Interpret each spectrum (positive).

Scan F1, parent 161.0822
120.056 100 C6H6N3+ (loss of C2H3N)
161.082 100 precursor
93.045 71 C5H5N2+ (loss of C3H4N2)
68.050 39 C4H6N+ (loss of C4H3N3)
121.064 30 C6H7N3+•
96.044 29
95.060 23 C5H7N2+ (loss of C3H2N2)
73.029 21
134.071 20 C7H8N3+ (loss of HCN)
119.060 18 C7H7N2+ (loss of CH2N2)
97.028 15
113.023 14
111.056 14
79.029 12 C4H3N2+ (loss of C4H6N2)
69.034 11
54.034 11 C3H4N+
92.049 10 C6H6N+ (loss of C2H3N3)
115.039 9
Assignment: Ion formula C8H9N4+; adduct and structure open. Confidence 1.00. Elutes at 4 s.

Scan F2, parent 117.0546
69.034 100 C4H5O+ (loss of CH4O2)
73.029 88 C3H5O2+ (loss of C2H4O)
71.049 69 C4H7O+ (loss of CH2O2)
99.044 43 C5H7O2+ (loss of H2O)
57.034 24 C3H5O+ (loss of C2H4O2)
81.034 23 C5H5O+ (loss of 2 H2O)
93.037 22
117.055 22 precursor
53.039 18 C4H5+ (loss of CH2O2 + H2O)
90.011 10
59.050 5 C3H7O+ (loss of C2H2O2)
Assignment: Level 3: related to the [M+H-H2O]+ ion of Monomethyl glutaric acid, COC(=O)CCCC(=O)O, with -C (-12.0000 Da). Ion formula C5H9O3+. Treat the relationship as a lead only. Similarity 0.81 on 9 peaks. Elutes at 4 s.

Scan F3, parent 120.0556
120.056 100 precursor
79.029 38 C4H3N2+ (loss of C2H3N)
93.045 29 C5H5N2+ (loss of HCN)
91.054 12
68.050 10
52.019 8 C3H2N+ (loss of C3H4N2)
61.029 2
105.070 1
73.029 1
93.070 1
Assignment: Ion formula C6H6N3+; adduct and structure open. Confidence 1.00. Elutes at 6 s.

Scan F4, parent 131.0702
87.044 100 C4H7O2+ (loss of C2H4O)
91.029 97
59.050 20 C3H7O+ (loss of C3H4O2)
85.028 19 C4H5O2+ (loss of C2H6O)
69.034 11 C4H5O+ (loss of C2H6O2)
57.034 6 C3H5O+ (loss of C3H6O2)
80.050 6
105.045 6
131.070 6 precursor
Assignment: Ion formula C6H11O3+; adduct and structure open. Confidence 0.99. Elutes at 6 s.

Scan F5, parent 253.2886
57.070 100 C4H9+
71.086 80 C5H11+
85.101 51 C6H13+
81.034 8
103.039 6
127.040 6
119.149 5
59.069 4
Assignment: Ion formula C18H37+; adduct and structure open. Confidence 1.00. Elutes at 8 s.

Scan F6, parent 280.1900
207.102 100 C12H15O3+ (loss of C4H11N)
149.024 27 C8H5O3+
82.945 25
149.059 24 C9H9O2+
87.044 22 C4H7O2+
57.070 12 C4H9+
205.122 11 C13H17O2+ (loss of C3H9NO)
280.189 11 precursor
84.960 10
165.091 10 C10H13O2+
263.164 6 C16H23O3+ (loss of NH3)
234.961 6
152.053 5
82.916 5
67.882 4
Assignment: Ion formula C16H26NO3+; adduct and structure open. Confidence 1.00. Elutes at 80 s.

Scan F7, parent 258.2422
230.248 100 C14H32NO+ (loss of CO)
258.242 40 precursor
80.948 22
240.232 22 C15H30NO+ (loss of H2O)
57.070 14 C4H9+
72.045 7 C3H6NO+
231.251 6
82.945 6
58.066 5 C3H8N+
212.238 5 C14H30N+ (loss of CH2O2)
62.060 4 C2H8NO+
231.966 4
71.086 3
240.156 3
Assignment: C15H32NO2+; most likely C15H31NO2 as [M+H]+. No structure assigned. Class: Carboxylic acids and derivatives. Confidence 0.91. Elutes at 134 s.
Possible structures for C15H31NO2 [M+H]+ (probability): CCCCCCCCCCCCN(C=O)CCO (in silico): 20%; other: 80%

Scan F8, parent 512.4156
89.060 100 C4H9O2+
133.086 52 C6H13O3+
59.050 30
71.086 18 C5H11+
57.070 18 C4H9+
177.112 16 C8H17O4+
85.101 14 C6H13+
327.200 12 C14H31O8+
117.091 10 C6H13O2+
80.948 9
73.065 8 C4H9O+
495.389 6 C26H55O8+ (loss of NH3)
257.248 4 C16H33O2+
447.350 3
87.044 3 C4H7O2+
Assignment: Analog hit: Polidocanol | CCCCCCCCCCCCOCCOCCOCCOCCOCCOCCOCCOCCOCCO | [M+NH4]+ | delta -88.0524 | -C4H8O2. Ion C26H58NO8+, neutral C26H54O8. Treat the relationship as a lead only. Elutes at 148 s.

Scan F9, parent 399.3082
399.310 100 precursor
73.029 19 C3H5O2+
89.060 16
57.070 10 C4H9+
199.073 10
133.086 8
80.948 7
101.096 6 C6H13O+
299.161 6
55.055 3 C4H7+
184.890 3
71.086 2 C5H11+
83.086 2 C6H11+
296.295 1
100.070 1
85.102 1 C6H13+
62.986 1
Assignment: C21H44NaO5+; most likely C21H44O5 as [M+Na]+. No structure assigned. Class: Organooxygen compounds. Another ion of the same compound would help confirm this. Confidence 0.91. Elutes at 153 s.

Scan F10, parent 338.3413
338.341 100 precursor
83.086 75 C6H11+
97.101 73 C7H13+
95.086 58 C7H11+
69.070 58 C5H9+
57.070 47 C4H9+
321.315 43 C22H41O+ (loss of NH3)
81.070 42 C6H9+
135.117 40 C10H15+
121.101 37 C9H13+
71.086 37 C5H11+
109.101 37 C8H13+
303.303 35
111.117 34 C8H15+
114.091 26 C6H12NO+
149.133 25 C11H17+
100.076 23 C5H10NO+
107.085 21 C8H11+
Assignment: Ion formula C22H44NO+; adduct and structure open. Class: Fatty Acyls. Confidence 1.00. Elutes at 155 s.

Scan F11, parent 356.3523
338.341 100 C22H44NO+ (loss of H2O)
97.101 42 C7H13+
83.086 36 C6H11+
73.029 36
69.070 29 C5H9+
81.070 28 C6H9+
57.070 27 C4H9+
303.304 26 C22H39+ (loss of 2 H2O + NH3)
95.086 25 C7H11+
321.316 24 C22H41O+ (loss of H2O + NH3)
71.086 22 C5H11+
111.117 21 C8H15+
135.117 20 C10H15+
133.086 18
89.060 17
80.948 17
310.309 15
111.081 10 C7H11O+
Assignment: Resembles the [M+H]+ spectrum of FA 22:1 (m/z 339.3258); the precursor differs by +H3N. Ion formula C22H46NO2+. The link is tentative. Elutes at 156 s.

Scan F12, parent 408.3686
89.060 100
57.070 72 C4H9+
195.123 58 C8H19O5+
133.086 35
156.139 28 C9H18NO+
71.086 22 C5H11+
391.342 19 C22H47O5+ (loss of NH3)
73.029 16 C3H5O2+
85.101 8 C6H13+
177.113 7
107.070 6 C4H11O3+
369.990 5
82.945 5
248.268 4
323.672 4
237.187 4
298.777 4
123.881 4
Assignment: Ion formula C22H50NO5+; adduct and structure open. Class: Organooxygen compounds. Confidence 0.99. Elutes at 341 s.

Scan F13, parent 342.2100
87.044 100 C4H7O2+
131.070 16 C6H11O3+
89.060 12 C4H9O2+
163.076 7 C10H11O2+
73.029 6 C3H5O2+
239.148 6 C10H23O6+
133.086 5 C6H13O3+
219.124 5
80.948 5
175.096 4 C8H15O4+
82.945 4
225.742 3
Assignment: C14H32NO8+; most likely C14H28O8 as [M+NH4]+. No structure assigned. Confidence 0.97. Elutes at 467 s.
Possible structures for C14H28O8 [M+NH4]+ (probability): formylmethyl hexaethylene glycol, O=CCOCCOCCOCCOCCOCCOCCO: 18%; O=C(O)CCCOCCOCCOCCOCCOCCO (in silico): 5%; other: 77%

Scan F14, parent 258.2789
258.279 100 precursor
58.066 51 C3H8N+
80.948 37
240.268 7 C16H34N+ (loss of H2O)
194.985 5
93.021 5
58.914 4
64.056 4
Assignment: Ion formula C16H36NO+; adduct and structure open. Confidence 0.96. Elutes at 518 s.

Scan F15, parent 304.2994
304.299 100 precursor
91.054 49 C7H7+
212.238 27 C14H30N+ (loss of C7H8)
58.066 17 C3H8N+
213.241 2
92.057 2
Assignment: Ion formula C21H38N+; adduct and structure open. Class: Benzene and substituted derivatives. Confidence 1.00. Elutes at 520 s.

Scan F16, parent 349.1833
349.184 100 precursor
89.060 14 C4H9O2+
80.948 12
151.097 11 C6H15O4+
73.029 9 C3H5O2+
82.945 3
57.070 3 C4H9+
71.086 3 C5H11+
87.898 2
184.889 2
155.109 2
56.003 2
68.009 2
Assignment: C14H30O8, seen as [M+Na]+; assigned to heptaethylene glycol, OCCOCCOCCOCCOCCOCCOCCO. Class: Organooxygen compounds. Another ion of the same compound would help confirm this. Confidence 0.92. Elutes at 558 s.

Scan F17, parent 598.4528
73.029 100 C3H5O2+
89.060 73 C4H9O2+
133.086 39 C6H13O3+
57.070 24 C4H9+
71.086 22 C5H11+
85.101 18 C6H13+
80.948 15
177.113 7 C8H17O4+
117.091 7 C6H13O2+
371.231 7
598.451 6 precursor
205.107 5 C9H17O5+
184.888 5
229.286 5
73.065 5 C4H9O+
448.993 4
207.954 4
345.692 4
Assignment: C30H64NO10+; most likely C30H60O10 as [M+NH4]+. No structure assigned. Class: Carboxylic acids and derivatives. Confidence 0.96. Elutes at 567 s.
Possible structures for C30H60O10 [M+NH4]+ (probability): CCCCCCCCCCCCCOCCOCCOCCOCCOCCOCCOCCOCCOC=O (in silico): 18%; CCCCCCCCCCCCCOCCOCCOCCOCCOCCOCCOCCOCCC(=O)O: 4%; other: 78%

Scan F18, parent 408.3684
57.070 100 C4H9+
156.138 57 C9H18NO+
89.060 45
195.123 24 C8H19O5+
133.086 23
85.101 10 C6H13+
80.948 10
71.086 9 C5H11+
100.076 8
73.029 8 C3H5O2+
391.343 7 C22H47O5+ (loss of NH3)
82.945 4
107.070 4
Assignment: Ion formula C22H50NO5+; adduct and structure open. Confidence 0.99. Elutes at 569 s.

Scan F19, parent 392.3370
73.029 100 C3H5O2+
89.060 31
151.097 31 C6H15O4+
71.086 21 C5H11+
57.070 16 C4H9+
149.023 15
85.101 11 C6H13+
179.091 11 C7H15O5+
133.086 7
161.081 6 C7H13O4+
Assignment: Tentative composition C21H46NO5+. Confidence 0.76. Elutes at 578 s.

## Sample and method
MS platform: Q Exactive
This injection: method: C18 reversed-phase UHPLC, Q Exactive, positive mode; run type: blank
Title: EMP 500 Metabolomics
MassIVE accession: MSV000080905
